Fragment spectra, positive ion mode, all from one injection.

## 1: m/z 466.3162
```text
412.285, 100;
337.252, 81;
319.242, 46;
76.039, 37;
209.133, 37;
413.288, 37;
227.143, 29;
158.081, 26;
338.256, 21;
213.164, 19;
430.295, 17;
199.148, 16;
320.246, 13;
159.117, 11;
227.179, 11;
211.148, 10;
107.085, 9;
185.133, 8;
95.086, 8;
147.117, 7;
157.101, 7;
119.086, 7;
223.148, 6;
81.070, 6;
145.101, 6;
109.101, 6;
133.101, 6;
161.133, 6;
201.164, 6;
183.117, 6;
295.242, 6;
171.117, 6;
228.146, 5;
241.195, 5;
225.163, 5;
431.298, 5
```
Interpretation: Putatively glycocholic acid (C26H43NO6, [M+H]+): CC(CCC(=O)NCC(=O)O)C1CCC2C3C(O)CC4CC(O)CCC4(C)C3CC(O)C12C Isomers are not excluded. It comes off at 3.9 min.
Peak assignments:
  m/z 76.039 C2H6NO2+
  m/z 81.070 C6H9+
  m/z 95.086 C7H11+
  m/z 107.085 C8H11+
  m/z 109.101 C8H13+
  m/z 119.086 C9H11+
  m/z 133.101 C10H13+
  m/z 145.101 C11H13+
  m/z 147.117 C11H15+
  m/z 157.101 C12H13+
  m/z 158.081 C7H12NO3+
  m/z 159.117 C12H15+
  m/z 161.133 C12H17+
  m/z 171.117 C13H15+
  m/z 183.117 C14H15+
  m/z 185.133 C14H17+
  m/z 199.148 C15H19+
  m/z 209.133 C16H17+
  m/z 211.148 C16H19+
  m/z 213.164 C16H21+
  m/z 223.148 C17H19+
  m/z 225.163 C17H21+
  m/z 227.143 C16H19O+
  m/z 227.179 C17H23+
  m/z 241.195 C18H25+
  m/z 319.242 C24H31+
  m/z 337.252 C24H33O+
  m/z 412.285 C26H38NO3+ (3 H2O lost)
  m/z 430.295 C26H40NO4+ (2 H2O lost)

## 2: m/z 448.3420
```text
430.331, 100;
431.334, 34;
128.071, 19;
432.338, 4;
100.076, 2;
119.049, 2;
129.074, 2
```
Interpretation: Ion formula C27H46NO4+; adduct and structure open. Estimated probability 1.00. It comes off at 3.5 min.
Peak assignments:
  m/z 128.071 C6H10NO2+
  m/z 430.331 C27H44NO3+ (H2O lost)

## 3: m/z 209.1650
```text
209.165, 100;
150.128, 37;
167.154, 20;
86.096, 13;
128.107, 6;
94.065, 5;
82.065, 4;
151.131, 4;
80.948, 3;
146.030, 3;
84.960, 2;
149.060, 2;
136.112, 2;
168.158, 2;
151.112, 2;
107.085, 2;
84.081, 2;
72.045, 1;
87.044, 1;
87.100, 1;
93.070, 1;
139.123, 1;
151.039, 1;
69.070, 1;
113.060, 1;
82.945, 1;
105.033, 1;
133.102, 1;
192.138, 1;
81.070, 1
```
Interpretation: Ion C12H21N2O+, likely [M+H]+ of C12H20N2O; structure open. Estimated probability 0.95. It comes off at 3.6 min.
Peak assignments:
  m/z 82.065 C5H8N+
  m/z 84.081 C5H10N+
  m/z 86.096 C5H12N+
  m/z 94.065 C6H8N+
  m/z 107.085 C8H11+
  m/z 128.107 C7H14NO+ (C5H7N lost)
  m/z 136.112 C9H14N+ (C3H7NO lost)
  m/z 150.128 C10H16N+ (C2H5NO lost)
  m/z 151.112 C10H15O+ (C2H6N2 lost)
  m/z 167.154 C10H19N2+ (C2H2O lost)
  m/z 209.165 C12H21N2O+ (precursor)

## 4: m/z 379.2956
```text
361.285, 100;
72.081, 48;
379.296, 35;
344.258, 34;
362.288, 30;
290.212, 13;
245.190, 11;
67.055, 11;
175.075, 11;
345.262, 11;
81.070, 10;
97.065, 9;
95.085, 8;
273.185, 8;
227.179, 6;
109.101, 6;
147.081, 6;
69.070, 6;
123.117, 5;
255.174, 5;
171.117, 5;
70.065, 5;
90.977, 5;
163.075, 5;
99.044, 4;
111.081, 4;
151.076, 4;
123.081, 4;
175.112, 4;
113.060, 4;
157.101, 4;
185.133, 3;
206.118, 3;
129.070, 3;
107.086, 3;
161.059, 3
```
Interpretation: Ion C22H39N2O3+, likely [M+H]+ of C22H38N2O3; structure open. Estimated probability 0.88. It comes off at 3.9 min.
Peak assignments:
  m/z 67.055 C5H7+
  m/z 69.070 C5H9+
  m/z 70.065 C4H8N+
  m/z 72.081 C4H10N+
  m/z 81.070 C6H9+
  m/z 95.085 C7H11+
  m/z 97.065 C6H9O+
  m/z 99.044 C5H7O2+
  m/z 109.101 C8H13+
  m/z 111.081 C7H11O+
  m/z 123.117 C9H15+
  m/z 147.081 C10H11O+
  m/z 163.075 C10H11O2+
  m/z 171.117 C13H15+
  m/z 175.075 C11H11O2+
  m/z 245.190 C17H25O+
  m/z 290.212 C18H28NO2+ (C4H11NO lost)
  m/z 344.258 C22H34NO2+ (H2O + NH3 lost)
  m/z 361.285 C22H37N2O2+ (H2O lost)
  m/z 379.296 C22H39N2O3+ (precursor)

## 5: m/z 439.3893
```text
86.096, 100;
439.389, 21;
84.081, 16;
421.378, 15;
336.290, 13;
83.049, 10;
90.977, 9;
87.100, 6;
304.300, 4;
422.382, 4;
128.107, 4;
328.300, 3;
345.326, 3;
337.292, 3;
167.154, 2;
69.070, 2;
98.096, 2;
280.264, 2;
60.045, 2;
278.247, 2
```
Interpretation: Ion C26H51N2O3+, likely [M+H]+ of C26H50N2O3; structure open. Estimated probability 0.70. It comes off at 3.8 min.
Peak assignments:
  m/z 83.049 C5H7O+
  m/z 84.081 C5H10N+
  m/z 86.096 C5H12N+
  m/z 304.300 C21H38N+
  m/z 336.290 C21H38NO2+
  m/z 421.378 C26H49N2O2+ (H2O lost)
  m/z 439.389 C26H51N2O3+ (precursor)

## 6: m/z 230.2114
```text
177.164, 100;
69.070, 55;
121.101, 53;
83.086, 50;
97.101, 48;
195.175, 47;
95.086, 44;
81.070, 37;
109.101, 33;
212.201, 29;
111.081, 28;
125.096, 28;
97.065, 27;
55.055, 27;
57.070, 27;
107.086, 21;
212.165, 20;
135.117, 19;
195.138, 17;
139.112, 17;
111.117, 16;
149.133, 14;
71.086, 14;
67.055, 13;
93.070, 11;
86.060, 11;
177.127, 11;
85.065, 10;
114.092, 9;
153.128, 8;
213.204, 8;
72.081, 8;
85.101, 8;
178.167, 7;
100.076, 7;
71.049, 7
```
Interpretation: Ion formula C13H28NO2+; adduct and structure open. Estimated probability 0.99. It comes off at 3.9 min.
Peak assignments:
  m/z 55.055 C4H7+
  m/z 57.070 C4H9+
  m/z 67.055 C5H7+
  m/z 69.070 C5H9+
  m/z 71.049 C4H7O+
  m/z 71.086 C5H11+
  m/z 72.081 C4H10N+
  m/z 81.070 C6H9+
  m/z 83.086 C6H11+
  m/z 85.065 C5H9O+
  m/z 85.101 C6H13+
  m/z 86.060 C4H8NO+
  m/z 93.070 C7H9+
  m/z 95.086 C7H11+
  m/z 97.065 C6H9O+
  m/z 97.101 C7H13+
  m/z 100.076 C5H10NO+
  m/z 107.086 C8H11+
  m/z 109.101 C8H13+
  m/z 111.081 C7H11O+
  m/z 111.117 C8H15+
  m/z 114.092 C6H12NO+
  m/z 121.101 C9H13+
  m/z 125.096 C8H13O+
  m/z 135.117 C10H15+ (C3H13NO2 lost)
  m/z 149.133 C11H17+ (C2H11NO2 lost)
  m/z 153.128 C10H17O+ (C3H11NO lost)
  m/z 177.164 C13H21+ (2 H2O + NH3 lost)
  m/z 195.175 C13H23O+ (H2O + NH3 lost)
  m/z 212.201 C13H26NO+ (H2O lost)

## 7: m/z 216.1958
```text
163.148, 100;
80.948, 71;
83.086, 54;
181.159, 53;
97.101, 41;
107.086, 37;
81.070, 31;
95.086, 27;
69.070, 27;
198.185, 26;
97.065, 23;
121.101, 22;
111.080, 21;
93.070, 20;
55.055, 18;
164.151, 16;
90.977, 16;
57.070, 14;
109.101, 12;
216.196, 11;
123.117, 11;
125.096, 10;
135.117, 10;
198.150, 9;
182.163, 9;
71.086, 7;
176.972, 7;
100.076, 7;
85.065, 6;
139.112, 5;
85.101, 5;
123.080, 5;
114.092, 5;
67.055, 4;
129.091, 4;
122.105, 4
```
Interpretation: Ion formula C12H26NO2+; adduct and structure open. Estimated probability 1.00. It comes off at 3.6 min.
Peak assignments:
  m/z 55.055 C4H7+
  m/z 57.070 C4H9+
  m/z 67.055 C5H7+
  m/z 69.070 C5H9+
  m/z 71.086 C5H11+
  m/z 81.070 C6H9+
  m/z 83.086 C6H11+
  m/z 85.065 C5H9O+
  m/z 85.101 C6H13+
  m/z 93.070 C7H9+
  m/z 95.086 C7H11+
  m/z 97.065 C6H9O+
  m/z 97.101 C7H13+
  m/z 100.076 C5H10NO+
  m/z 107.086 C8H11+
  m/z 109.101 C8H13+
  m/z 111.080 C7H11O+
  m/z 114.092 C6H12NO+
  m/z 121.101 C9H13+ (C3H13NO2 lost)
  m/z 123.117 C9H15+ (C3H11NO2 lost)
  m/z 129.091 C7H13O2+ (C5H13N lost)
  m/z 135.117 C10H15+ (C2H11NO2 lost)
  m/z 139.112 C9H15O+ (C3H11NO lost)
  m/z 163.148 C12H19+ (2 H2O + NH3 lost)
  m/z 181.159 C12H21O+ (H2O + NH3 lost)
  m/z 198.185 C12H24NO+ (H2O lost)
  m/z 216.196 C12H26NO2+ (precursor)
Ranked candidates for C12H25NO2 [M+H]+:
  12-hydroxydodecanamide, NC(=O)CCCCCCCCCCCO 15%
  3-hydroxydodecanamide, CCCCCCCCCC(O)CC(N)=O 7%
  not listed 78%

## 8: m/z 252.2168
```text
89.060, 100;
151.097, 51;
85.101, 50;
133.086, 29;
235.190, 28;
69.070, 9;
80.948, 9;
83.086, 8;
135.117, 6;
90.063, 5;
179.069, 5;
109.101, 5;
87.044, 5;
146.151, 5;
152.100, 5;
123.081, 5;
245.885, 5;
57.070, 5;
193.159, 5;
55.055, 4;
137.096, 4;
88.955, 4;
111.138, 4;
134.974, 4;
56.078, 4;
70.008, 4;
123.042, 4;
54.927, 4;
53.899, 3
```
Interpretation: Ion C12H30NO4+, likely [M+NH4]+ of C12H26O4; structure open. Likely class: Organooxygen compounds. Estimated probability 0.95. It comes off at 3.9 min.
Peak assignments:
  m/z 55.055 C4H7+
  m/z 57.070 C4H9+
  m/z 69.070 C5H9+
  m/z 83.086 C6H11+
  m/z 85.101 C6H13+
  m/z 87.044 C4H7O2+
  m/z 89.060 C4H9O2+
  m/z 109.101 C8H13+
  m/z 123.081 C8H11O+
  m/z 133.086 C6H13O3+
  m/z 135.117 C10H15+
  m/z 137.096 C9H13O+
  m/z 151.097 C6H15O4+
  m/z 235.190 C12H27O4+ (NH3 lost)
Ranked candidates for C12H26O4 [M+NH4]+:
  2-[2-(2-hexoxyethoxy)ethoxy]ethanol, CCCCCCOCCOCCOCCO 30%
  2-[2-[2-(4-methylpentoxy)ethoxy]ethoxy]ethanol, CC(C)CCCOCCOCCOCCO 16%
  not listed 54%

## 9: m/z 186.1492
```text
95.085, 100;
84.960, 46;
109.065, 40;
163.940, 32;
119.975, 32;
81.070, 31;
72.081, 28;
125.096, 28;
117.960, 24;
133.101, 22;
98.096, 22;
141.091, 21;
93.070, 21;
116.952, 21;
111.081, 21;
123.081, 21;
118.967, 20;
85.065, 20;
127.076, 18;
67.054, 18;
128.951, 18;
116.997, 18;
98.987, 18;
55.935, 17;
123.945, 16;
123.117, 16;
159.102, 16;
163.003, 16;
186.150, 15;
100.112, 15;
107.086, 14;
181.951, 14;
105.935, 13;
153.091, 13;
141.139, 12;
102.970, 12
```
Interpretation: Ion formula C10H20NO2+; adduct and structure open. Estimated probability 0.96. It comes off at 3.5 min.
Peak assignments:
  m/z 67.054 C5H7+
  m/z 81.070 C6H9+
  m/z 85.065 C5H9O+
  m/z 93.070 C7H9+ (C3H11NO2 lost)
  m/z 95.085 C7H11+ (C3H9NO2 lost)
  m/z 107.086 C8H11+ (C2H9NO2 lost)
  m/z 109.065 C7H9O+ (C3H11NO lost)
  m/z 111.081 C7H11O+ (C3H9NO lost)
  m/z 123.081 C8H11O+ (C2H9NO lost)
  m/z 123.117 C9H15+ (CH5NO2 lost)
  m/z 125.096 C8H13O+ (C2H7NO lost)
  m/z 127.076 C7H11O2+ (C3H9N lost)
  m/z 133.101 C10H13+ (2 H2O + NH3 lost)
  m/z 141.091 C8H13O2+ (C2H7N lost)
  m/z 186.150 C10H20NO2+ (precursor)

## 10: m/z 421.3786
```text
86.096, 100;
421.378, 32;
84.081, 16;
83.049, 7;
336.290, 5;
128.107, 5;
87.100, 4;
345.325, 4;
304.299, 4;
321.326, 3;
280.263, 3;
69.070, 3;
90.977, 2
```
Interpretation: Best ion formula, uncertain: C26H49N2O2+. Estimated probability 0.66. It comes off at 4.0 min.
Peak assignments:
  m/z 83.049 C5H7O+
  m/z 84.081 C5H10N+
  m/z 86.096 C5H12N+
  m/z 128.107 C7H14NO+
  m/z 336.290 C21H38NO2+ (C5H11N lost)
  m/z 345.325 C23H41N2+ (C3H8O2 lost)
  m/z 421.378 C26H49N2O2+ (precursor)

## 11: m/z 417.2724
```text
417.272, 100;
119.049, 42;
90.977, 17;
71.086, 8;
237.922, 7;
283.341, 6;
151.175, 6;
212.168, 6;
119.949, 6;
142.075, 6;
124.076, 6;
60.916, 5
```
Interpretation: Ion formula C22H38N2NaO4+; adduct and structure open. This ion alone may not settle the call. Estimated probability 0.97. It comes off at 3.8 min.
Peak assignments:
  m/z 71.086 C5H11+
  m/z 119.049 C8H7O+
  m/z 124.076 C7H10NO+
  m/z 417.272 C22H38N2NaO4+ (precursor)

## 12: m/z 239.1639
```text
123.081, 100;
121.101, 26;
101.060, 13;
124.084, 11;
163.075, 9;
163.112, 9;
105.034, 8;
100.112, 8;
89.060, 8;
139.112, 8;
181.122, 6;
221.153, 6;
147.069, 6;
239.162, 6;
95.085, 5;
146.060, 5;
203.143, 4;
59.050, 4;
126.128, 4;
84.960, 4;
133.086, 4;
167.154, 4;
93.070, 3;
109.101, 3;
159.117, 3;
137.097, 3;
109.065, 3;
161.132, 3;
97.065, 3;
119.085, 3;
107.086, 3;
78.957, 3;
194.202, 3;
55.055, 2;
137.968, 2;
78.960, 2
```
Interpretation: Ion formula C14H23O3+; adduct and structure open. Estimated probability 0.97. It comes off at 3.8 min.
Peak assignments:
  m/z 59.050 C3H7O+
  m/z 95.085 C7H11+
  m/z 101.060 C5H9O2+
  m/z 105.034 C7H5O+
  m/z 121.101 C9H13+
  m/z 123.081 C8H11O+
  m/z 139.112 C9H15O+
  m/z 163.112 C11H15O+ (C3H8O2 lost)
  m/z 181.122 C11H17O2+ (C3H6O lost)
  m/z 203.143 C14H19O+ (2 H2O lost)
  m/z 221.153 C14H21O2+ (H2O lost)
  m/z 239.162 C14H23O3+ (precursor)

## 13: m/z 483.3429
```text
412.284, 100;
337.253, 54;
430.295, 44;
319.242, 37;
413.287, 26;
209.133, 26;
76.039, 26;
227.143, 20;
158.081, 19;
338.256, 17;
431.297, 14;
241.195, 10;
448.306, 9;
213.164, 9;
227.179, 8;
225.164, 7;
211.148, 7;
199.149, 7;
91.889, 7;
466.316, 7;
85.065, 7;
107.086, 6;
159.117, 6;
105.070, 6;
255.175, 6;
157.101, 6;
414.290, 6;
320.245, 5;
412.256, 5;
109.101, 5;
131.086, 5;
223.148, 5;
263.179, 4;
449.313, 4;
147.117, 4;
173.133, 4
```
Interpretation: Level 3: C26H43NO6 | [M+NH4]+ | glycocholic acid or isomer | CC(CCC(=O)NCC(=O)O)C1CCC2C3C(O)CC4CC(O)CCC4(C)C3CC(O)C12C. It comes off at 3.9 min.
Peak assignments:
  m/z 76.039 C2H6NO2+
  m/z 85.065 C5H9O+
  m/z 107.086 C8H11+
  m/z 147.117 C11H15+
  m/z 157.101 C12H13+
  m/z 158.081 C7H12NO3+
  m/z 159.117 C12H15+
  m/z 199.149 C15H19+
  m/z 209.133 C16H17+
  m/z 211.148 C16H19+
  m/z 213.164 C16H21+
  m/z 223.148 C17H19+
  m/z 225.164 C17H21+
  m/z 227.143 C16H19O+
  m/z 227.179 C17H23+
  m/z 241.195 C18H25+
  m/z 255.175 C18H23O+
  m/z 319.242 C24H31+
  m/z 337.253 C24H33O+
  m/z 412.284 C26H38NO3+ (H9NO3 lost)
  m/z 430.295 C26H40NO4+ (2 H2O + NH3 lost)

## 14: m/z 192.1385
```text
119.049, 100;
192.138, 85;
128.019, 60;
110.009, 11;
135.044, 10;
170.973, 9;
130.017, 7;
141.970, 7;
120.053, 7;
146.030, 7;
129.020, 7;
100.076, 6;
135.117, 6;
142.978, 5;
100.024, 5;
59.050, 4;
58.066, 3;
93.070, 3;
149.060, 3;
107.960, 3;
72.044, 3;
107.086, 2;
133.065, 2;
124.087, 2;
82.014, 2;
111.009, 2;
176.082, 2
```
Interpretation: Ion formula C12H18NO+; adduct and structure open. Estimated probability 1.00. It comes off at 4.0 min.
Peak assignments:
  m/z 100.076 C5H10NO+ (C7H8 lost)
  m/z 119.049 C8H7O+ (C4H11N lost)
  m/z 135.117 C10H15+ (C2H3NO lost)
  m/z 192.138 C12H18NO+ (precursor)

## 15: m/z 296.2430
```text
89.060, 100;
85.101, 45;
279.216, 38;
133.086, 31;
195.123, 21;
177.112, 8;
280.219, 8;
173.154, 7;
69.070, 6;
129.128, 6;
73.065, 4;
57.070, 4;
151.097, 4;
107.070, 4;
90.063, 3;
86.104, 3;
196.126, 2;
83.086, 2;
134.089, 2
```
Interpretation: Ion C14H34NO5+, likely [M+NH4]+ of C14H30O5; structure open. Estimated probability 0.99. It comes off at 4.0 min.
Peak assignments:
  m/z 69.070 C5H9+
  m/z 73.065 C4H9O+
  m/z 85.101 C6H13+
  m/z 89.060 C4H9O2+
  m/z 129.128 C8H17O+
  m/z 133.086 C6H13O3+
  m/z 195.123 C8H19O5+
  m/z 279.216 C14H31O5+ (NH3 lost)
Ranked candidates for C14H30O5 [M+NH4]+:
  2-[2-[2-[2-(4-methylpentoxy)ethoxy]ethoxy]ethoxy]ethanol, CC(C)CCCOCCOCCOCCOCCO 12%
  2-[2-[2-[2-(3-methylpentoxy)ethoxy]ethoxy]ethoxy]ethanol, CCC(C)CCOCCOCCOCCOCCO 5%
  2-[2-[2-(2-hexoxyethoxy)ethoxy]ethoxy]ethanol, CCCCCCOCCOCCOCCOCCO (in silico) 4%
  not listed 79%

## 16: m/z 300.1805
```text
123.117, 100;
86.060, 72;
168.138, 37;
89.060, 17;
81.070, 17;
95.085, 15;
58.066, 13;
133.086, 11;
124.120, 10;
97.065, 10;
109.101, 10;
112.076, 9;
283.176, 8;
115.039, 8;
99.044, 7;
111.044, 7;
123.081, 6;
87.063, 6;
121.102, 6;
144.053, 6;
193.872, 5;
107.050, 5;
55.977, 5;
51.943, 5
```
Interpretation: Ion formula C15H26NO5+; adduct and structure open. Estimated probability 1.00. It comes off at 3.8 min.
Peak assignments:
  m/z 58.066 C3H8N+
  m/z 81.070 C6H9+
  m/z 86.060 C4H8NO+
  m/z 89.060 C4H9O2+
  m/z 95.085 C7H11+
  m/z 97.065 C6H9O+
  m/z 99.044 C5H7O2+
  m/z 107.050 C7H7O+
  m/z 109.101 C8H13+
  m/z 111.044 C6H7O2+
  m/z 112.076 C6H10NO+
  m/z 115.039 C5H7O3+
  m/z 121.102 C9H13+
  m/z 123.081 C8H11O+
  m/z 123.117 C9H15+
  m/z 133.086 C6H13O3+
  m/z 168.138 C10H18NO+

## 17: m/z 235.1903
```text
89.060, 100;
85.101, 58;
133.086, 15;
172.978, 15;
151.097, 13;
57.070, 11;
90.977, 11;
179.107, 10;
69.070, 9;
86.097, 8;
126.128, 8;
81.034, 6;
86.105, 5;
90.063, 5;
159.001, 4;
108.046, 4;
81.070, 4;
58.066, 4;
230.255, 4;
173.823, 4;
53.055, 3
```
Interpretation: Ion C12H27O4+, likely [M+H]+ of C12H26O4; structure open. Estimated probability 0.98. It comes off at 3.9 min.
Peak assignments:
  m/z 57.070 C4H9+
  m/z 69.070 C5H9+
  m/z 81.034 C5H5O+
  m/z 81.070 C6H9+
  m/z 85.101 C6H13+
  m/z 89.060 C4H9O2+
  m/z 133.086 C6H13O3+
  m/z 151.097 C6H15O4+ (C6H12 lost)
Ranked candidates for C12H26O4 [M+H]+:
  2-[2-(2-hexoxyethoxy)ethoxy]ethanol, CCCCCCOCCOCCOCCO 24%
  2-[2-[2-(4-methylpentoxy)ethoxy]ethoxy]ethanol, CC(C)CCCOCCOCCOCCO 5%
  CCC(C)CCOCCOCCOCCO (in silico) 4%
  not listed 67%

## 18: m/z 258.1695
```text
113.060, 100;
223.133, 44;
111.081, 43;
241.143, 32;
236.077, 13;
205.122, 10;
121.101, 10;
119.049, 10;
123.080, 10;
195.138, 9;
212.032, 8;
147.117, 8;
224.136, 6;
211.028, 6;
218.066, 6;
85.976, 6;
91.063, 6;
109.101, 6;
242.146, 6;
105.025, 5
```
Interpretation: Ion C13H24NO4+, likely [M+NH4]+ of C13H20O4; structure open. Estimated probability 0.96. It comes off at 3.4 min.
Peak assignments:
  m/z 109.101 C8H13+
  m/z 111.081 C7H11O+
  m/z 113.060 C6H9O2+
  m/z 119.049 C8H7O+
  m/z 121.101 C9H13+
  m/z 123.080 C8H11O+
  m/z 147.117 C11H15+
  m/z 195.138 C12H19O2+ (CH5NO2 lost)
  m/z 205.122 C13H17O2+ (2 H2O + NH3 lost)
  m/z 223.133 C13H19O3+ (H2O + NH3 lost)
  m/z 241.143 C13H21O4+ (NH3 lost)

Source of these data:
Organism: Homo sapiens
Acquired on: Q Exactive
Study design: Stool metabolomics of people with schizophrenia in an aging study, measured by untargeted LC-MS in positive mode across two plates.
Method: positive mode, Q Exactive
Material: stool
Clinical group: schizophrenia
Project: Schizophrenia and aging study
